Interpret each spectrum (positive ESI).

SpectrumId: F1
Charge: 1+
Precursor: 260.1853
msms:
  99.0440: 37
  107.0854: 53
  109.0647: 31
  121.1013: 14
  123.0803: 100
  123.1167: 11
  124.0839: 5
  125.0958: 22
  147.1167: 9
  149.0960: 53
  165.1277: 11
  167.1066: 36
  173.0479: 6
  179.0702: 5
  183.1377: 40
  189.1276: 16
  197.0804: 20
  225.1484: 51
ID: Ion C13H26NO4+, likely [M+NH4]+ of C13H22O4; structure open. Confidence 0.96. Eluted at 6.4 min.
Assigned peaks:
m/z 225.1484 C13H21O3+ loss of H2O + NH3
m/z 189.1276 C13H17O+ loss of H9NO3
m/z 183.1377 C11H19O2+ loss of C2H7NO2
m/z 167.1066 C10H15O2+ loss of C3H11NO2
m/z 165.1277 C11H17O+ loss of C2H9NO3
m/z 149.0960 C10H13O+
m/z 147.1167 C11H15+
m/z 125.0958 C8H13O+
m/z 123.1167 C9H15+
m/z 123.0803 C8H11O+
m/z 121.1013 C9H13+
m/z 109.0647 C7H9O+
m/z 107.0854 C8H11+
m/z 99.0440 C5H7O2+

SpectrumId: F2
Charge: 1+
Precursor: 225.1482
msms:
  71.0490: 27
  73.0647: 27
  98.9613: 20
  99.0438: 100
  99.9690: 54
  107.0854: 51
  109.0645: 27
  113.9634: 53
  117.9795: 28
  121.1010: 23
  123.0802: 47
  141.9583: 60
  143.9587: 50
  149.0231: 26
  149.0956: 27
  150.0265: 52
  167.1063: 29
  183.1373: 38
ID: Ion C13H21O3+, likely [M+H]+ of C13H20O3; structure open. Confidence 0.90. Eluted at 6.5 min.
Assigned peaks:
m/z 183.1373 C11H19O2+ loss of C2H2O
m/z 167.1063 C10H15O2+ loss of C3H6O
m/z 149.0956 C10H13O+ loss of C3H8O2
m/z 123.0802 C8H11O+
m/z 121.1010 C9H13+
m/z 109.0645 C7H9O+
m/z 107.0854 C8H11+
m/z 99.0438 C5H7O2+
m/z 73.0647 C4H9O+
m/z 71.0490 C4H7O+

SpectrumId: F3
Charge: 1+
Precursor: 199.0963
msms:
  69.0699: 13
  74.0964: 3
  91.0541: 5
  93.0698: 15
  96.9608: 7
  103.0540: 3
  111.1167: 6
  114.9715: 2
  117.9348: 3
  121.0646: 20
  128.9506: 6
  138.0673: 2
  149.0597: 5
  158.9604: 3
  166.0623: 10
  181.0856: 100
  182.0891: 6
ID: Ion C10H15O4+, likely [M+H]+ of C10H14O4; structure open. Class: Phenols. Confidence 0.99. Eluted at 6.5 min.
Assigned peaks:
m/z 181.0856 C10H13O3+ loss of H2O
m/z 149.0597 C9H9O2+ loss of CH6O2
m/z 121.0646 C8H9O+ loss of C2H6O3
m/z 111.1167 C8H15+ loss of C2O4
m/z 93.0698 C7H9+
m/z 91.0541 C7H7+
m/z 69.0699 C5H9+

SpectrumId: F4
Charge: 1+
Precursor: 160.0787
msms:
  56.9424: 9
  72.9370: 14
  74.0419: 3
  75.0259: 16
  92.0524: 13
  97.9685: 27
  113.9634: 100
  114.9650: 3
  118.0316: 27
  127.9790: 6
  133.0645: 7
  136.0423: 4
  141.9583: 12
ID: No confident match or formula. Eluted at 6.5 min.

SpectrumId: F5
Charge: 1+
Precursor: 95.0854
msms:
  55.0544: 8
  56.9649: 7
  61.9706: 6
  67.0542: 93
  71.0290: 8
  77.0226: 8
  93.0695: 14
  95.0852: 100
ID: Composition C7H11+; not identified further. May be an in-source fragment. Confidence 1.00. Eluted at 6.6 min.
Assigned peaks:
m/z 95.0852 precursor
m/z 67.0542 C5H7+ loss of C2H4
m/z 55.0544 C4H7+ loss of C3H4

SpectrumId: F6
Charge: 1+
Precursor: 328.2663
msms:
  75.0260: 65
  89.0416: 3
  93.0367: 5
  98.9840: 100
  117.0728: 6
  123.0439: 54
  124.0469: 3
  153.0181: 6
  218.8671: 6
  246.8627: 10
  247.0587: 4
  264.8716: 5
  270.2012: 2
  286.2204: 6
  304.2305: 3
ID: Unknown. Eluted at 6.6 min.

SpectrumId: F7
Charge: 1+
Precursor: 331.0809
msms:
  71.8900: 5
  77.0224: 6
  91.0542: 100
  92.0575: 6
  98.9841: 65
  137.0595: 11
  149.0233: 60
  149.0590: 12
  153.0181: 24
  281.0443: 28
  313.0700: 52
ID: Composition C17H15O7+; not identified further. Confidence 1.00. Eluted at 6.8 min.
Assigned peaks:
m/z 313.0700 C17H13O6+ loss of H2O
m/z 281.0443 C16H9O5+ loss of CH6O2
m/z 153.0181 C7H5O4+
m/z 149.0590 C9H9O2+
m/z 149.0233 C8H5O3+
m/z 137.0595 C8H9O2+
m/z 91.0542 C7H7+
m/z 77.0224 C2H5O3+

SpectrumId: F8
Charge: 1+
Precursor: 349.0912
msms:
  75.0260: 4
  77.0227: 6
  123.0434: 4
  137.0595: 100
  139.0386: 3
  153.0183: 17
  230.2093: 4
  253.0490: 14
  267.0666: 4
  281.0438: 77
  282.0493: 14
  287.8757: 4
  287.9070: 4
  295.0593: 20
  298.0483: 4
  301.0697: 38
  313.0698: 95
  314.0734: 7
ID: Ion C17H17O8+, likely [M+H]+ of C17H16O8; structure open. Confidence 0.99. Eluted at 6.8 min.
Assigned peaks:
m/z 313.0698 C17H13O6+ loss of 2 H2O
m/z 301.0697 C16H13O6+ loss of CH4O2
m/z 295.0593 C17H11O5+ loss of 3 H2O
m/z 281.0438 C16H9O5+ loss of CH8O3
m/z 253.0490 C15H9O4+ loss of C2H8O4
m/z 153.0183 C7H5O4+
m/z 137.0595 C8H9O2+
m/z 77.0227 C2H5O3+

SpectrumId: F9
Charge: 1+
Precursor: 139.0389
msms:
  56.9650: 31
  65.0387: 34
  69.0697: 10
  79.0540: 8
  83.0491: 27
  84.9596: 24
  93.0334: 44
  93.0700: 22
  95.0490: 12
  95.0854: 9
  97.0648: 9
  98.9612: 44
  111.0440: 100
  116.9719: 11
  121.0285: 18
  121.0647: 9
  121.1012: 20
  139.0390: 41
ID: Composition C7H7O3+; not identified further. May be an in-source fragment. Confidence 1.00. Eluted at 6.8 min.
Assigned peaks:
m/z 139.0390 precursor
m/z 121.0285 C7H5O2+ loss of H2O
m/z 111.0440 C6H7O2+ loss of CO
m/z 95.0490 C6H7O+ loss of CO2
m/z 93.0334 C6H5O+ loss of CH2O2
m/z 83.0491 C5H7O+ loss of C2O2
m/z 65.0387 C5H5+ loss of C2H2O3

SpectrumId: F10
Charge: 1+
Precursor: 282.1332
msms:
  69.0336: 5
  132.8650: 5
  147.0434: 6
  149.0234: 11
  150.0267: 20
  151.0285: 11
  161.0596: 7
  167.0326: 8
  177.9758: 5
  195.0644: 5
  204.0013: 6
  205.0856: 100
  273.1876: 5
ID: Composition C14H20NO5+; not identified further. Confidence 0.93. Eluted at 7.1 min.
Assigned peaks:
m/z 205.0856 C12H13O3+ loss of C2H7NO2
m/z 195.0644 C10H11O4+ loss of C4H9NO
m/z 161.0596 C10H9O2+
m/z 149.0234 C8H5O3+
m/z 147.0434 C9H7O2+
m/z 69.0336 C4H5O+

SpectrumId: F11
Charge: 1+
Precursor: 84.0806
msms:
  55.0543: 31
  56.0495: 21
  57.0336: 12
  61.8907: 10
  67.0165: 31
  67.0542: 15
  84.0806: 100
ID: Composition C5H10N+; not identified further. Confidence 1.00. Eluted at 7.1 min.
Assigned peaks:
m/z 84.0806 precursor
m/z 67.0542 C5H7+ loss of NH3
m/z 56.0495 C3H6N+ loss of C2H4
m/z 55.0543 C4H7+ loss of CH3N

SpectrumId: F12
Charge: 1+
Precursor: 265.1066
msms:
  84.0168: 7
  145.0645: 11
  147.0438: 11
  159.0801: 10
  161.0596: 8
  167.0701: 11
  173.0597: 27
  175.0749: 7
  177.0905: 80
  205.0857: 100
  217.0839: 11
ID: Composition C14H17O5+; not identified further. Confidence 0.99. Eluted at 7.1 min.
Assigned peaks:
m/z 205.0857 C12H13O3+ loss of C2H4O2
m/z 177.0905 C11H13O2+ loss of C3H4O3
m/z 175.0749 C11H11O2+ loss of C3H6O3
m/z 173.0597 C11H9O2+ loss of C3H8O3
m/z 167.0701 C9H11O3+ loss of C5H6O2
m/z 161.0596 C10H9O2+
m/z 159.0801 C11H11O+
m/z 147.0438 C9H7O2+
m/z 145.0645 C10H9O+

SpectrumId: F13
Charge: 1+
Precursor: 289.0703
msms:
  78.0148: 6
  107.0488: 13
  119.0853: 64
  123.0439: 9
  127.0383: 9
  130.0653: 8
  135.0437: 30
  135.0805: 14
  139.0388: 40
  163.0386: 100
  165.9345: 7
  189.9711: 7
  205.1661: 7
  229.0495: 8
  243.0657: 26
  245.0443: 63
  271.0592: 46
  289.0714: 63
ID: Ion C15H13O6+, likely [M+H]+ of C15H12O6; structure open. Confidence 0.94. Eluted at 7.2 min.
Assigned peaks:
m/z 289.0714 precursor
m/z 271.0592 C15H11O5+ loss of H2O
m/z 245.0443 C13H9O5+ loss of C2H4O
m/z 243.0657 C14H11O4+ loss of CH2O2
m/z 229.0495 C13H9O4+ loss of C2H4O2
m/z 163.0386 C9H7O3+
m/z 139.0388 C7H7O3+
m/z 135.0437 C8H7O2+
m/z 127.0383 C6H7O3+
m/z 123.0439 C7H7O2+
m/z 107.0488 C7H7O+

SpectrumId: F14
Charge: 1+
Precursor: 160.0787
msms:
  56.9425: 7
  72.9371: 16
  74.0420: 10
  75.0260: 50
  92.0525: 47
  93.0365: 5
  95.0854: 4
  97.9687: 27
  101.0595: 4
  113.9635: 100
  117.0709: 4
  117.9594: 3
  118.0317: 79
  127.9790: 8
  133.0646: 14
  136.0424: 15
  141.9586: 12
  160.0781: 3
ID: Unassigned. Eluted at 7.2 min.

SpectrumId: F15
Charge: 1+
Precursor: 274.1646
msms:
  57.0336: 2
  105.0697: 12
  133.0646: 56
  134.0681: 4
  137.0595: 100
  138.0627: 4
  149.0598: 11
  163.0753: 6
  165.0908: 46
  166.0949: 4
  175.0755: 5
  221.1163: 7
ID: Composition C13H24NO5+; not identified further. Confidence 0.99. Eluted at 7.2 min.
Assigned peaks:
m/z 221.1163 C13H17O3+ loss of 2 H2O + NH3
m/z 175.0755 C11H11O2+ loss of C2H13NO3
m/z 165.0908 C10H13O2+
m/z 163.0753 C10H11O2+
m/z 149.0598 C9H9O2+
m/z 137.0595 C8H9O2+
m/z 133.0646 C9H9O+
m/z 105.0697 C8H9+

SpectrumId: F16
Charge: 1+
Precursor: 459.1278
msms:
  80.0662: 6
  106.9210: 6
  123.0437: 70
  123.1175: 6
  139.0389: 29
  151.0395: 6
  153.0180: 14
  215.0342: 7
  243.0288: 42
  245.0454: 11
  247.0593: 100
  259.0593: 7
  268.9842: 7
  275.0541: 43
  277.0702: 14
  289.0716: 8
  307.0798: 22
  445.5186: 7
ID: Composition C23H23O10+; not identified further. Confidence 0.98. Eluted at 7.3 min.
Assigned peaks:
m/z 307.0798 C15H15O7+
m/z 277.0702 C14H13O6+
m/z 275.0541 C14H11O6+
m/z 259.0593 C14H11O5+
m/z 247.0593 C13H11O5+
m/z 243.0288 C13H7O5+
m/z 215.0342 C12H7O4+
m/z 153.0180 C7H5O4+
m/z 151.0395 C8H7O3+
m/z 139.0389 C7H7O3+
m/z 123.1175 C9H15+
m/z 123.0437 C7H7O2+

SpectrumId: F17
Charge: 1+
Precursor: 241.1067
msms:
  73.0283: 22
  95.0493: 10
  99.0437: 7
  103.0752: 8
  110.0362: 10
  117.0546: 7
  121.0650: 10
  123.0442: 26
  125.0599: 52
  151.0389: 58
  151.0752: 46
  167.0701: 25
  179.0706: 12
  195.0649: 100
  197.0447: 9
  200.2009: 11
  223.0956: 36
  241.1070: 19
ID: Ion C12H17O5+, likely [M+H]+ of C12H16O5; structure open. Confidence 0.95. Eluted at 7.3 min.
Assigned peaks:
m/z 241.1070 precursor
m/z 223.0956 C12H15O4+ loss of H2O
m/z 197.0447 C9H9O5+ loss of C3H8
m/z 195.0649 C10H11O4+ loss of C2H6O
m/z 179.0706 C10H11O3+ loss of C2H6O2
m/z 167.0701 C9H11O3+ loss of C3H6O2
m/z 151.0752 C9H11O2+ loss of C3H6O3
m/z 151.0389 C8H7O3+ loss of C4H10O2
m/z 125.0599 C7H9O2+
m/z 123.0442 C7H7O2+
m/z 121.0650 C8H9O+
m/z 117.0546 C5H9O3+
m/z 110.0362 C6H6O2+•
m/z 103.0752 C5H11O2+
m/z 99.0437 C5H7O2+
m/z 95.0493 C6H7O+
m/z 73.0283 C3H5O2+

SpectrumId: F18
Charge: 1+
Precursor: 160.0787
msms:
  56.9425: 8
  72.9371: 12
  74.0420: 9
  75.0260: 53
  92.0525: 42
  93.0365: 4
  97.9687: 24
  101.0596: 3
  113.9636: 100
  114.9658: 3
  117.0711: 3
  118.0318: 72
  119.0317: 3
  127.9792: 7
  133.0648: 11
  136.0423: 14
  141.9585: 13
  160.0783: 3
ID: No confident match or formula. Eluted at 7.4 min.

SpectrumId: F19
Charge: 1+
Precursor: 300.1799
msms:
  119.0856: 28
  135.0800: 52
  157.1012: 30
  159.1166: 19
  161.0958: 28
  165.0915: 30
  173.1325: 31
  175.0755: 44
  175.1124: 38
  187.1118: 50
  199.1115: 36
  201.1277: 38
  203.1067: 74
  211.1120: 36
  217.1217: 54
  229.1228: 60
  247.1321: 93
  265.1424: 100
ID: Ion C15H26NO5+, likely [M+NH4]+ of C15H22O5; structure open. Confidence 0.98. Eluted at 7.5 min.
Assigned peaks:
m/z 265.1424 C15H21O4+ loss of H2O + NH3
m/z 247.1321 C15H19O3+ loss of 2 H2O + NH3
m/z 229.1228 C15H17O2+ loss of H9NO3
m/z 217.1217 C14H17O2+ loss of CH9NO3
m/z 211.1120 C15H15O+ loss of H11NO4
m/z 203.1067 C13H15O2+ loss of C2H11NO3
m/z 201.1277 C14H17O+ loss of CH9NO4
m/z 199.1115 C14H15O+
m/z 187.1118 C13H15O+
m/z 173.1325 C13H17+
m/z 165.0915 C10H13O2+
m/z 161.0958 C11H13O+
m/z 159.1166 C12H15+
m/z 157.1012 C12H13+
m/z 135.0800 C9H11O+
m/z 119.0856 C9H11+

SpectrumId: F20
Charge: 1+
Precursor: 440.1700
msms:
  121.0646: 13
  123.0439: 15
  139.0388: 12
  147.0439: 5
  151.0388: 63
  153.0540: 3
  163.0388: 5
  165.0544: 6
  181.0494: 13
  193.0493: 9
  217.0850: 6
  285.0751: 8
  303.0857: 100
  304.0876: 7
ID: Composition C24H26NO7+; not identified further. Confidence 0.98. Eluted at 7.5 min.
Assigned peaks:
m/z 303.0857 C16H15O6+
m/z 285.0751 C16H13O5+
m/z 217.0850 C13H13O3+
m/z 193.0493 C10H9O4+
m/z 181.0494 C9H9O4+
m/z 165.0544 C9H9O3+
m/z 163.0388 C9H7O3+
m/z 151.0388 C8H7O3+
m/z 147.0439 C9H7O2+
m/z 139.0388 C7H7O3+
m/z 123.0439 C7H7O2+
m/z 121.0646 C8H9O+

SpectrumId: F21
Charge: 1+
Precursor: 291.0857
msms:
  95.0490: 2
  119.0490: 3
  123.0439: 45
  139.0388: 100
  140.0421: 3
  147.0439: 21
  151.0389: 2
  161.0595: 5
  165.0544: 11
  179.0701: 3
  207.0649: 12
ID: Level 2: epicatechin | C15H14O6 | [M+H]+ | Oc1cc(O)c2c(c1)OC(c1ccc(O)c(O)c1)C(O)C2 The spectrum does not separate it from 3`,4,4`,5,7-Pentahydroxyflavan (Oc1cc(O)c2c(c1)OC(c1ccc(O)c(O)c1)CC2O). Eluted at 7.5 min.
Assigned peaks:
m/z 207.0649 C11H11O4+ loss of C4H4O2
m/z 179.0701 C10H11O3+
m/z 165.0544 C9H9O3+
m/z 161.0595 C10H9O2+
m/z 151.0389 C8H7O3+
m/z 147.0439 C9H7O2+
m/z 139.0388 C7H7O3+
m/z 123.0439 C7H7O2+
m/z 119.0490 C8H7O+
m/z 95.0490 C6H7O+

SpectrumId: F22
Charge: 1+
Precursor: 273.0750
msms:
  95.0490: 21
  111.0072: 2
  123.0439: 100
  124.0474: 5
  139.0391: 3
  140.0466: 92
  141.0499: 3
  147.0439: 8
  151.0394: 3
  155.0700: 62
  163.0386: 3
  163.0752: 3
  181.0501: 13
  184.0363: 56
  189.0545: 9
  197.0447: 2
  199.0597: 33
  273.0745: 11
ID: Composition C15H13O5+; not identified further. Confidence 0.95. Eluted at 7.6 min.
Assigned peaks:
m/z 273.0745 precursor
m/z 189.0545 C11H9O3+ loss of C4H4O2
m/z 184.0363 C8H8O5+•
m/z 181.0501 C9H9O4+ loss of C6H4O
m/z 147.0439 C9H7O2+
m/z 140.0466 C7H8O3+•
m/z 123.0439 C7H7O2+
m/z 95.0490 C6H7O+
Candidates, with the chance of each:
epicatechin, Oc1cc(O)c2c(c1)OC(c1ccc(O)c(O)c1)C(O)C2 as [M+H-H2O]+ 0.11
Oc1ccc2c(c1)OCC1c3c(O)cc(O)cc3OC21 as [M+H]+ (in silico) 0.05
not listed 0.84

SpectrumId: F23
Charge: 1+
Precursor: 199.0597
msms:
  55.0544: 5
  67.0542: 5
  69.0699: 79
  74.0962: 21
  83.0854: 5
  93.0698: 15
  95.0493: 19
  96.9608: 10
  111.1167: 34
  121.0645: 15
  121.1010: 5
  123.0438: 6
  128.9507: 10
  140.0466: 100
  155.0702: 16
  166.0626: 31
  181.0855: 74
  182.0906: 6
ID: Ion C9H11O5+, likely [M+H]+ of C9H10O5; structure open. Confidence 0.94. Eluted at 7.6 min.
Assigned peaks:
m/z 155.0702 C8H11O3+ loss of CO2
m/z 140.0466 C7H8O3+•
m/z 123.0438 C7H7O2+ loss of C2H4O3
m/z 121.0645 C8H9O+ loss of CH2O4
m/z 95.0493 C6H7O+
m/z 93.0698 C7H9+
m/z 83.0854 C6H11+
m/z 69.0699 C5H9+
m/z 67.0542 C5H7+
m/z 55.0544 C4H7+
Candidates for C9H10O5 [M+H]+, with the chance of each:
Syringic acid, COc1cc(C(=O)O)cc(OC)c1O 0.06
3-Hydroxy-4,5-dimethoxybenzoic acid, COc1cc(C(=O)O)cc(O)c1OC 0.06
not listed 0.88

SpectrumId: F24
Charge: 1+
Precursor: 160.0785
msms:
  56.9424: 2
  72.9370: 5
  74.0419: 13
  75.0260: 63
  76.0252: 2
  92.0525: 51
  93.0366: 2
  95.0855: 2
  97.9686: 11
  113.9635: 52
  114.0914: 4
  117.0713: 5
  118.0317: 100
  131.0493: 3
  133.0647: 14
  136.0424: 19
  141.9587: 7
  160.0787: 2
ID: No confident match or formula. Eluted at 7.6 min.

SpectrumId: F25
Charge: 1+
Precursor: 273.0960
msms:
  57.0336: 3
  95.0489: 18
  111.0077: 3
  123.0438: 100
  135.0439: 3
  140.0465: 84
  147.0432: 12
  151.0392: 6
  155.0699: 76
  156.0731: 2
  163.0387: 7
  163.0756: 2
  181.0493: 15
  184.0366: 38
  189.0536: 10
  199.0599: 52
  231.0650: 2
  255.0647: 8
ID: Ion C12H17O7+, likely [M+H]+ of C12H16O7; structure open. Class: Benzene and substituted derivatives. Confidence 0.98. Eluted at 7.6 min.
Assigned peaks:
m/z 199.0599 C9H11O5+ loss of C3H6O2
m/z 189.0536 C11H9O3+ loss of CH8O4
m/z 184.0366 C8H8O5+•
m/z 181.0493 C9H9O4+ loss of C3H8O3
m/z 163.0387 C9H7O3+
m/z 155.0699 C8H11O3+
m/z 151.0392 C8H7O3+
m/z 147.0432 C9H7O2+
m/z 140.0465 C7H8O3+•
m/z 123.0438 C7H7O2+
m/z 95.0489 C6H7O+
Candidates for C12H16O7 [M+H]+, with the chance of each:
COc1cc(C(=O)O)cc(OC)c1OCC(O)CO (in silico) 0.13
2,3-dihydroxypropyl 4-hydroxy-3,5-dimethoxybenzoate, COc1cc(C(=O)OCC(O)CO)cc(OC)c1O 0.10
COc1cc(C(=O)OC(CO)CO)cc(OC)c1O 0.10
COc1cc(C(=O)O)cc(OC)c1OC(CO)CO (in silico) 0.03
not listed 0.64

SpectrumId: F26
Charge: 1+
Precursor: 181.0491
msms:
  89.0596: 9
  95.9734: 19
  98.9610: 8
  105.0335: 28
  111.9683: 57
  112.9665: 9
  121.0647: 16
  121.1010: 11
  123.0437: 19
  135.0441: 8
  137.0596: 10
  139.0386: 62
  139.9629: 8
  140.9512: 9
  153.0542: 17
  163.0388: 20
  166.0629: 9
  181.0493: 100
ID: Composition C9H9O4+; not identified further. Confidence 0.99. Eluted at 7.7 min.
Assigned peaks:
m/z 181.0493 precursor
m/z 163.0388 C9H7O3+ loss of H2O
m/z 153.0542 C8H9O3+ loss of CO
m/z 139.0386 C7H7O3+ loss of C2H2O
m/z 137.0596 C8H9O2+ loss of CO2
m/z 135.0441 C8H7O2+ loss of CH2O2
m/z 123.0437 C7H7O2+ loss of C2H2O2
m/z 105.0335 C7H5O+ loss of C2H4O3

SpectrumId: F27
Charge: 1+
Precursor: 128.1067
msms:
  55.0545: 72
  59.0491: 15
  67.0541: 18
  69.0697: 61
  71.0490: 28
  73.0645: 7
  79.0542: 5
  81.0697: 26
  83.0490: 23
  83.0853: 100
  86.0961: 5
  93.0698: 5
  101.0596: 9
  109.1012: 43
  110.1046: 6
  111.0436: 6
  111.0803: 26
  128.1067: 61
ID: Composition C7H14NO+; not identified further. Confidence 0.99. Eluted at 7.7 min.
Assigned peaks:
m/z 128.1067 precursor
m/z 111.0803 C7H11O+ loss of NH3
m/z 93.0698 C7H9+ loss of H2O + NH3
m/z 86.0961 C5H12N+ loss of C2H2O
m/z 83.0853 C6H11+ loss of CH3NO
m/z 83.0490 C5H7O+ loss of C2H7N
m/z 81.0697 C6H9+ loss of CH5NO
m/z 79.0542 C6H7+ loss of CH7NO
m/z 73.0645 C4H9O+ loss of C3H5N
m/z 71.0490 C4H7O+ loss of C3H7N
m/z 69.0697 C5H9+ loss of C2H5NO
m/z 67.0541 C5H7+ loss of C2H7NO
m/z 59.0491 C3H7O+ loss of C4H7N
m/z 55.0545 C4H7+ loss of C3H7NO

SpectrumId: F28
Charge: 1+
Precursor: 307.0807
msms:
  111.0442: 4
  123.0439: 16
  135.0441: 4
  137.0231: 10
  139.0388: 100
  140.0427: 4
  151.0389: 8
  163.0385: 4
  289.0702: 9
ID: Ion C15H15O7+, likely [M+H]+ of C15H14O7; structure open. Confidence 1.00. Eluted at 7.8 min.
Assigned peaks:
m/z 289.0702 C15H13O6+ loss of H2O
m/z 163.0385 C9H7O3+
m/z 151.0389 C8H7O3+
m/z 139.0388 C7H7O3+
m/z 137.0231 C7H5O3+
m/z 135.0441 C8H7O2+
m/z 123.0439 C7H7O2+
Candidates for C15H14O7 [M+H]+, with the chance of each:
2-(3,4-dihydroxyphenyl)-2,4-dihydrochromene-3,3,5,7-tetrol, Oc1cc(O)c2c(c1)OC(c1ccc(O)c(O)c1)C(O)(O)C2 0.07
Epigallocatechin, Oc1cc(O)c2c(c1)OC(c1cc(O)c(O)c(O)c1)C(O)C2 0.06
not listed 0.87

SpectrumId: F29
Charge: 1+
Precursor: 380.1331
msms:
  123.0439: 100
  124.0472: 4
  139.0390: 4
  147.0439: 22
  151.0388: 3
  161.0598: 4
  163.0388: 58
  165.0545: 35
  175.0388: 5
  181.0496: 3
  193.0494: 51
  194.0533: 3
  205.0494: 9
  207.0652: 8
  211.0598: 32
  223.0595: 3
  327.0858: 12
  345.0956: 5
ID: Ion C18H22NO8+, likely [M+NH4]+ of C18H18O8; structure open. Confidence 1.00. Eluted at 7.9 min.
Assigned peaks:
m/z 345.0956 C18H17O7+ loss of H2O + NH3
m/z 327.0858 C18H15O6+ loss of 2 H2O + NH3
m/z 211.0598 C10H11O5+
m/z 207.0652 C11H11O4+
m/z 205.0494 C11H9O4+
m/z 193.0494 C10H9O4+
m/z 175.0388 C10H7O3+
m/z 165.0545 C9H9O3+
m/z 163.0388 C9H7O3+
m/z 147.0439 C9H7O2+
m/z 123.0439 C7H7O2+

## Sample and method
The study covers: Aspergillaceae sp., Meruliaceae sp.
Acquired on: Q Exactive Plus
Preparation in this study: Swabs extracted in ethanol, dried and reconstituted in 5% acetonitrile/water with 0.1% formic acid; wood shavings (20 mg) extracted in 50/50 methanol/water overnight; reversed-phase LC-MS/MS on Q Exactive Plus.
Material: unwetted wood shavings
Extract: 50/50 methanol/water
Study: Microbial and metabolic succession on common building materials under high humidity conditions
